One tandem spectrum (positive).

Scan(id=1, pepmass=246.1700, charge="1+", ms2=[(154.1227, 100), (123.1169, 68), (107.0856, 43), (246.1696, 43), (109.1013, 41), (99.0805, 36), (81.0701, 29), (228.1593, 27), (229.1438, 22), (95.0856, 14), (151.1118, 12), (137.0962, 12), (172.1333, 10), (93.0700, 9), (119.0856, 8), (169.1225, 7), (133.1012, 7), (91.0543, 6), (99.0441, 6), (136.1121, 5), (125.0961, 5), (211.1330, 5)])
Fragments: 154.1227 C9H16NO+, 123.1169 C9H15+, 107.0856 C8H11+. The ion is C12H24NO4+. Eluted at 404 s.

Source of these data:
Source given for the study: environmental samples
MS platform: Q Exactive
Study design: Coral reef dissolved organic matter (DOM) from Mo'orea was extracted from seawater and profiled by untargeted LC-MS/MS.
Method: Q Exactive LC-MS/MS, PPL extract
Material: seawater DOM (PPL extract)
Setting: coral reef, Mo'orea
Dataset: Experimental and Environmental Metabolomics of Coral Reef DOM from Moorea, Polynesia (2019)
